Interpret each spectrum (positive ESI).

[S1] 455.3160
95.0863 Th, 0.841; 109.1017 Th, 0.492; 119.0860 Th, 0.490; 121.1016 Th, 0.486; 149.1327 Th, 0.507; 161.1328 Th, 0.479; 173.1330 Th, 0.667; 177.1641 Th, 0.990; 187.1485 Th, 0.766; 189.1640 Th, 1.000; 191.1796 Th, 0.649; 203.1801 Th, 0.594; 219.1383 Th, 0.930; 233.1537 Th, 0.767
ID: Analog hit: 3-O-acetyl-11-hydroxy-beta-boswellic acid | CC(=O)OC1CCC2(C)C(CCC3(C)C2C(O)C=C2C4C(C)C(C)CCC4(C)CCC23C)C1(C)C(=O)O | [M+H-H2O]+ | delta -42.0470 | -C3H6. Ion formula C29H43O4+. Treat the relationship as a lead only. tR 4.8 min.
Peak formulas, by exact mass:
  233.1537 C15H21O2+
  219.1383 C14H19O2+
  203.1801 C15H23+
  191.1796 C14H23+
  189.1640 C14H21+
  187.1485 C14H19+
  177.1641 C13H21+
  173.1330 C13H17+
  161.1328 C12H17+
  149.1327 C11H17+
  121.1016 C9H13+
  119.0860 C9H11+
  109.1017 C8H13+
  95.0863 C7H11+

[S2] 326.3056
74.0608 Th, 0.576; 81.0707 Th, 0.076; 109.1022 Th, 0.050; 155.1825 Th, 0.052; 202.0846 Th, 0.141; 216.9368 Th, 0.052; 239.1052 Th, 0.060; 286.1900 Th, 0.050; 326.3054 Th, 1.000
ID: The ion is C20H40NO2+. Confidence 1.00. tR 4.8 min.
Peak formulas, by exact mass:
  326.3054 C20H40NO2+ precursor
  109.1022 C8H13+
  81.0707 C6H9+
  74.0608 C3H8NO+
Chance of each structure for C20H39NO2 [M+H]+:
  12% N-(2-oxopropyl)heptadecanamide, CCCCCCCCCCCCCCCCC(=O)NCC(C)=O
  88% not listed

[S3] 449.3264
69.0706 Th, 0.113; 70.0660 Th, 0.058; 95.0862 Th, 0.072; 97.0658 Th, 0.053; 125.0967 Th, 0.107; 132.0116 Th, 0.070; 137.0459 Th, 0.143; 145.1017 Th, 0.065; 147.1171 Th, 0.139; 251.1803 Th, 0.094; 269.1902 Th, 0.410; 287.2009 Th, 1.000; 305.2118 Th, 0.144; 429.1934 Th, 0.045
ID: C27H45O5+; most likely C27H44O5 as [M+H]+. No structure assigned. Confidence 0.95. tR 5.0 min.
Peak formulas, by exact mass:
  305.2118 C19H29O3+
  287.2009 C19H27O2+
  147.1171 C11H15+
  145.1017 C11H13+
  125.0967 C8H13O+
  97.0658 C6H9O+
  95.0862 C7H11+
  69.0706 C5H9+
Chance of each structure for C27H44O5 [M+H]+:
  19% Agigenin, CC1CCC2(OC1)OC1CC3C4CC(O)C5CC(O)C(O)CC5(C)C4CCC3(C)C1C2C
  7% CC1CCC2(OC1)OC1CC3C4CC(O)C5CC(O)CC(O)C5(C)C4CCC3(C)C1C2C
  6% Digitogenin, CC1CCC2(OC1)OC1C(O)C3C4CCC5CC(O)C(O)CC5(C)C4CCC3(C)C1C2C
  6% CC1CCC2(OC1)OC1CC3C4CCC5CC(O)CCC5(C)C4C(O)C(O)C3(C)C1C2C
  4% Tokorogenin, CC1CCC2(OC1)OC1CC3C4CCC5CC(O)C(O)C(O)C5(C)C4CCC3(C)C1C2C
  58% not listed

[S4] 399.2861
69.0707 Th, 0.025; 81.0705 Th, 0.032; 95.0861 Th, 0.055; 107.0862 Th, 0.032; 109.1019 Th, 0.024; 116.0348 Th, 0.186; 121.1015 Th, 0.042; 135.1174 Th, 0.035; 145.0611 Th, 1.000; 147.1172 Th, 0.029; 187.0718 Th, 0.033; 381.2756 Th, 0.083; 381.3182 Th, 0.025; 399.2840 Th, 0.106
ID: The ion is C21H39N2O5+. Class: Carboxylic acids and derivatives. Confidence 0.92. tR 5.1 min.
Peak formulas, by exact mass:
  399.2840 C21H39N2O5+ precursor
  381.2756 C21H37N2O4+
  145.0611 C5H9N2O3+
  121.1015 C9H13+
  116.0348 C4H6NO3+
  95.0861 C7H11+

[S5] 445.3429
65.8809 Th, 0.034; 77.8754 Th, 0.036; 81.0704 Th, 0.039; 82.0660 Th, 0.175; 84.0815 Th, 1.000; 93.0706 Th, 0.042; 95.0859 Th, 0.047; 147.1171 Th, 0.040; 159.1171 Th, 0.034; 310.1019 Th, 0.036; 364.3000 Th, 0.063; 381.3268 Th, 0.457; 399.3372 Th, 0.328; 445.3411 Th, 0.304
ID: The ion is C27H45N2O3+. Confidence 0.99. tR 5.1 min.
Peak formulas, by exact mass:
  445.3411 C27H45N2O3+ precursor
  399.3372 C26H43N2O+
  381.3268 C26H41N2+
  364.3000 C26H38N+
  95.0859 C7H11+
  93.0706 C7H9+
  84.0815 C5H10N+
  82.0660 C5H8N+

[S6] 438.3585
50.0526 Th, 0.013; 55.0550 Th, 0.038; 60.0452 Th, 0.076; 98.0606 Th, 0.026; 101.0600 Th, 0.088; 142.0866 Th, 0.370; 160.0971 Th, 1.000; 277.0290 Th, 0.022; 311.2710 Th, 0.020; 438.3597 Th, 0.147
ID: C26H48NO4+; most likely C26H47NO4 as [M+H]+. No structure assigned. Confidence 0.73. tR 5.2 min.
Peak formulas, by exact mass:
  438.3597 C26H48NO4+ precursor
  160.0971 C7H14NO3+
  142.0866 C7H12NO2+
  101.0600 C5H9O2+
  60.0452 C2H6NO+

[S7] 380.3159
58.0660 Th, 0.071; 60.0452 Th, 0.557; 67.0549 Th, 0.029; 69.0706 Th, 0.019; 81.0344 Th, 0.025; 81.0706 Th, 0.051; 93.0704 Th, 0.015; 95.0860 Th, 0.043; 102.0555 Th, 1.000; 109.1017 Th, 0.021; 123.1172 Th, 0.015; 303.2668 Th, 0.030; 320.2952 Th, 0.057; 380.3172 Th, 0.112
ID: The ion is C23H42NO3+. Confidence 0.96. tR 5.3 min.
Peak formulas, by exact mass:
  380.3172 C23H42NO3+ precursor
  320.2952 C21H38NO+
  102.0555 C4H8NO2+
  95.0860 C7H11+
  81.0706 C6H9+
  60.0452 C2H6NO+
  58.0660 C3H8N+

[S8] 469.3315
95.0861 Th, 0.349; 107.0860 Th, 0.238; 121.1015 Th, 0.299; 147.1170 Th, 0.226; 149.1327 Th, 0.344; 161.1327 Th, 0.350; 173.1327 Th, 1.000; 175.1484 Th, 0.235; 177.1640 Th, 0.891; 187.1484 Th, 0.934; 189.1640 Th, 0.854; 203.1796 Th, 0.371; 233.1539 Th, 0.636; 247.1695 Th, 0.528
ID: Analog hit: 3-Hydroxy-11-ursen-28,13-olide | CC1CCC23CCC4(C)C5(C)CCC6C(C)(C)C(O)CCC6(C)C5C=CC4(OC2=O)C3C1C | [M+H-H2O]+ | delta +31.9898 | +O2. That gives C30H45O4+. Most simply two more oxygens, position undetermined. The formula is firmer than the structure. tR 5.4 min.
Peak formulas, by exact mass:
  247.1695 C16H23O2+
  233.1539 C15H21O2+
  203.1796 C15H23+
  189.1640 C14H21+
  187.1484 C14H19+
  177.1640 C13H21+
  175.1484 C13H19+
  173.1327 C13H17+
  161.1327 C12H17+
  149.1327 C11H17+
  147.1170 C11H15+
  121.1015 C9H13+
  107.0860 C8H11+
  95.0861 C7H11+

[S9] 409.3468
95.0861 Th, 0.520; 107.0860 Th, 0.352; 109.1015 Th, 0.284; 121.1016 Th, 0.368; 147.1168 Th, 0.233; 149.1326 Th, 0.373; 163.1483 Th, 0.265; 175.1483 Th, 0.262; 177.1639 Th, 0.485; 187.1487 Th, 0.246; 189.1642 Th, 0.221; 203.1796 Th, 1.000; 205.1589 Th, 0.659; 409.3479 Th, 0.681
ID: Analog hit: Katonic acid | CC1(C(=O)O)CCC2(C)CCC3(C)C(=CCC4C5(C)CCC(O)C(C)(C)C5CCC43C)C2C1 | [M+H-H2O]+ | delta -30.0106 | -CH2O. That gives C29H45O+. The formula is firmer than the structure. tR 5.4 min.
Peak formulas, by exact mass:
  409.3479 C29H45O+ precursor
  205.1589 C14H21O+
  203.1796 C15H23+
  189.1642 C14H21+
  187.1487 C14H19+
  177.1639 C13H21+
  175.1483 C13H19+
  163.1483 C12H19+
  149.1326 C11H17+
  147.1168 C11H15+
  121.1016 C9H13+
  109.1015 C8H13+
  107.0860 C8H11+
  95.0861 C7H11+

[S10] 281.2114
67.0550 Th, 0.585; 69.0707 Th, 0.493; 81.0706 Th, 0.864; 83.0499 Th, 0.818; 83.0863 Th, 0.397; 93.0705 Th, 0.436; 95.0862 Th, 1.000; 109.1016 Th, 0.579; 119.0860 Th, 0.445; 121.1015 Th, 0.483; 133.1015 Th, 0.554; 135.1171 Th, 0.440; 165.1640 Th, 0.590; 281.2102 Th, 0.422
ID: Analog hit: FA 18:1;O2 | [M+H-H2O]+ | delta -16.0313 | -CH4. That gives C17H29O3+. The link is tentative. tR 5.5 min.
Peak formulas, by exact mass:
  281.2102 C17H29O3+ precursor
  135.1171 C10H15+
  133.1015 C10H13+
  121.1015 C9H13+
  119.0860 C9H11+
  109.1016 C8H13+
  95.0862 C7H11+
  93.0705 C7H9+
  83.0863 C6H11+
  83.0499 C5H7O+
  81.0706 C6H9+
  69.0707 C5H9+
  67.0550 C5H7+

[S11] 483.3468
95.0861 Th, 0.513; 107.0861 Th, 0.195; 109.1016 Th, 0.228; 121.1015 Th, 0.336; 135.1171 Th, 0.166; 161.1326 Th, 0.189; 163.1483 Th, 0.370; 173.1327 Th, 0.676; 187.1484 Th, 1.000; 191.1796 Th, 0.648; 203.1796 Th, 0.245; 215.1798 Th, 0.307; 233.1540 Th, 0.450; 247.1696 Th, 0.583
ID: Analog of Ursolic acid 3-acetate (CC(=O)OC1CCC2(C)C(CCC3(C)C2CC=C2C4C(C)C(C)CCC4(C(=O)O)CCC23C)C1(C)C); mass difference -16.0313, -CH4. That gives C31H46O4 ([M+H]+). The formula is firmer than the structure. tR 5.6 min.
Peak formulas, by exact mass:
  247.1696 C16H23O2+
  233.1540 C15H21O2+
  215.1798 C16H23+
  203.1796 C15H23+
  191.1796 C14H23+
  187.1484 C14H19+
  173.1327 C13H17+
  163.1483 C12H19+
  161.1326 C12H17+
  135.1171 C10H15+
  121.1015 C9H13+
  109.1016 C8H13+
  107.0861 C8H11+
  95.0861 C7H11+

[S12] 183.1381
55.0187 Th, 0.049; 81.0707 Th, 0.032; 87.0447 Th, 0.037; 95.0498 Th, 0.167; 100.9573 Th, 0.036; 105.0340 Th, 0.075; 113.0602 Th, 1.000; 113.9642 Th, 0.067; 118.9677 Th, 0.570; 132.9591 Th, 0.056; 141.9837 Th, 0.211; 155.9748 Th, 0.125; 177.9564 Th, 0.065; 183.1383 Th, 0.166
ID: C11H19O2+; most likely C11H18O2 as [M+H]+. No structure assigned. Confidence 0.94. tR 5.9 min.
Peak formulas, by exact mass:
  183.1383 C11H19O2+ precursor
  113.0602 C6H9O2+
  95.0498 C6H7O+
  55.0187 C3H3O+
Chance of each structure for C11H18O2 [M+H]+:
  6% pentyl (2E,4E)-hexa-2,4-dienoate, CC=CC=CC(=O)OCCCCC
  4% 3-methyl-2-pentoxycyclopent-2-en-1-one, CCCCCOC1=C(C)CCC1=O
  90% not listed

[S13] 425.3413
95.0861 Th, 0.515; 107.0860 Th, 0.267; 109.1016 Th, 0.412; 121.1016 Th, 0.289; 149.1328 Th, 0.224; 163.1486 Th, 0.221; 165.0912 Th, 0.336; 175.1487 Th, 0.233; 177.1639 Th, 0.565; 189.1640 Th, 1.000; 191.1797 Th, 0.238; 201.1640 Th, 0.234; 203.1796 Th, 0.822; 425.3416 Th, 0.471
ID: Level 3: related to the [M+H-H2O]+ ion of Oleanolic acid, CC1(C)CCC2(C(=O)O)CCC3(C)C(=CCC4C5(C)CCC(O)C(C)(C)C5CCC43C)C2C1, with -CH2 (-14.0157 Da). That gives C29H45O2+. The formula is firmer than the structure. tR 6.0 min.
Peak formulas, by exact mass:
  425.3416 C29H45O2+ precursor
  203.1796 C15H23+
  201.1640 C15H21+
  191.1797 C14H23+
  189.1640 C14H21+
  177.1639 C13H21+
  175.1487 C13H19+
  163.1486 C12H19+
  149.1328 C11H17+
  121.1016 C9H13+
  109.1016 C8H13+
  107.0860 C8H11+
  95.0861 C7H11+

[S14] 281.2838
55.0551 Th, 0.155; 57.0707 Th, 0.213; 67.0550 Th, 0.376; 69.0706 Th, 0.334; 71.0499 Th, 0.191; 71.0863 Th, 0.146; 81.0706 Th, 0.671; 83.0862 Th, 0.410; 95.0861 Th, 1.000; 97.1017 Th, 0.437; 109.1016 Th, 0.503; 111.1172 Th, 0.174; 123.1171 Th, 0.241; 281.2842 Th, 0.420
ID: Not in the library, but it fragments like FOH 18:2 offset by +14.0157 = +CH2. Ion C19H37O+, neutral C19H36O. Most simply one more CH2 (methylated form or homolog), position undetermined. tR 6.2 min.
Peak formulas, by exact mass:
  281.2842 C19H37O+ precursor
  123.1171 C9H15+
  111.1172 C8H15+
  109.1016 C8H13+
  97.1017 C7H13+
  95.0861 C7H11+
  83.0862 C6H11+
  81.0706 C6H9+
  71.0863 C5H11+
  71.0499 C4H7O+
  69.0706 C5H9+
  67.0550 C5H7+
  57.0707 C4H9+
  55.0551 C4H7+

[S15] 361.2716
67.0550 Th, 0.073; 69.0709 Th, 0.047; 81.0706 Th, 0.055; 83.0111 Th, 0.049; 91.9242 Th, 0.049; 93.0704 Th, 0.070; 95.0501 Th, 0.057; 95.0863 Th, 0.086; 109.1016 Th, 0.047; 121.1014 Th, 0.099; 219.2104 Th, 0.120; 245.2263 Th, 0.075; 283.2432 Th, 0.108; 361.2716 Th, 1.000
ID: The ion is C21H38NaO3+. Class: Fatty Acyls. This ion alone may not settle the call. Confidence 0.98. tR 6.3 min.
Peak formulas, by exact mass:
  361.2716 C21H38NaO3+ precursor
  283.2432 C21H31+
  245.2263 C18H29+
  219.2104 C16H27+
  121.1014 C9H13+
  109.1016 C8H13+
  95.0863 C7H11+
  95.0501 C6H7O+
  93.0704 C7H9+
  83.0111 C2H4NaO2+
  81.0706 C6H9+
  69.0709 C5H9+
  67.0550 C5H7+

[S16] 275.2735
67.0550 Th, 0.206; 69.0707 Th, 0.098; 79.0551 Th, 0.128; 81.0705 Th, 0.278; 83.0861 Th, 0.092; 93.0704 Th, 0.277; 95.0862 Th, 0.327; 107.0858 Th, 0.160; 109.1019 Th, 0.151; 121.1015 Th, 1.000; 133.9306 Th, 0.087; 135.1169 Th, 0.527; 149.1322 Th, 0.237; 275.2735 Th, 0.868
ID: The ion is C20H35+. Confidence 1.00. tR 6.5 min.
Peak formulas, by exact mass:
  275.2735 C20H35+ precursor
  149.1322 C11H17+
  135.1169 C10H15+
  121.1015 C9H13+
  109.1019 C8H13+
  107.0858 C8H11+
  95.0862 C7H11+
  93.0704 C7H9+
  83.0861 C6H11+
  81.0705 C6H9+
  79.0551 C6H7+
  69.0707 C5H9+
  67.0550 C5H7+

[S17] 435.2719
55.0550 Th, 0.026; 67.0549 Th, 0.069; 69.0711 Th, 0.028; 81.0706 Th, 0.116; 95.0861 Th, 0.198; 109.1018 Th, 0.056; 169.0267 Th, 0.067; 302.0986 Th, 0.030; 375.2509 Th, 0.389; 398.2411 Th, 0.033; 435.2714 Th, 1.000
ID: C23H40NaO6+; most likely C23H40O6 as [M+Na]+. No structure assigned. Confidence 0.95. tR 6.7 min.
Peak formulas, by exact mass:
  435.2714 C23H40NaO6+ precursor
  375.2509 C21H36NaO4+
  109.1018 C8H13+
  95.0861 C7H11+
  81.0706 C6H9+
  67.0549 C5H7+
  55.0550 C4H7+
Chance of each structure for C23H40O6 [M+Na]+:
  24% 2,4-diacetyloxyheptadec-16-enyl acetate, C=CCCCCCCCCCCCC(CC(COC(C)=O)OC(C)=O)OC(C)=O
  76% not listed

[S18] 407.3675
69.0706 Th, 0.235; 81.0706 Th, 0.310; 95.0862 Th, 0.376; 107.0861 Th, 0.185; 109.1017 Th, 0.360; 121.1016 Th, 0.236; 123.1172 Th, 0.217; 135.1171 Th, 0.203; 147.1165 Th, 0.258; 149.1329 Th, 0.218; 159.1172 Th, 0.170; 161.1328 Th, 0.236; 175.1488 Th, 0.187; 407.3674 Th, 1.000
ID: The ion is C30H47+. Confidence 0.97. tR 7.0 min.
Peak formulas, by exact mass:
  407.3674 C30H47+ precursor
  175.1488 C13H19+
  161.1328 C12H17+
  159.1172 C12H15+
  149.1329 C11H17+
  147.1165 C11H15+
  135.1171 C10H15+
  123.1172 C9H15+
  121.1016 C9H13+
  109.1017 C8H13+
  107.0861 C8H11+
  95.0862 C7H11+
  81.0706 C6H9+
  69.0706 C5H9+

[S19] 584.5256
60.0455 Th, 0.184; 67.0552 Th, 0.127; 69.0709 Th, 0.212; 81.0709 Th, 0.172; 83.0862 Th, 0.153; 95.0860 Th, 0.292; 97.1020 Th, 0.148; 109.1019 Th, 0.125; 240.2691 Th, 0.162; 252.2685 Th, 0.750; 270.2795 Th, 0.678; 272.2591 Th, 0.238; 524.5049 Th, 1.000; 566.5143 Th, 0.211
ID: C35H70NO5+; most likely C35H69NO5 as [M+H]+. No structure assigned. Confidence 0.98. tR 8.3 min.
Peak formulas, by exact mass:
  566.5143 C35H68NO4+
  524.5049 C33H66NO3+
  272.2591 C16H34NO2+
  270.2795 C17H36NO+
  252.2685 C17H34N+
  240.2691 C16H34N+
  109.1019 C8H13+
  97.1020 C7H13+
  95.0860 C7H11+
  83.0862 C6H11+
  81.0709 C6H9+
  69.0709 C5H9+
  67.0552 C5H7+
  60.0455 C2H6NO+

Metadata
Organism or sample type: Homo sapiens
Instrument: Q Exactive
Time: visit T2
Extract: methanol-water (1:1)
Clinical group: rheumatoid arthritis
Method: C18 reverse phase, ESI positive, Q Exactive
Material: feces
Treatment: anti-inflammatory diet
Project: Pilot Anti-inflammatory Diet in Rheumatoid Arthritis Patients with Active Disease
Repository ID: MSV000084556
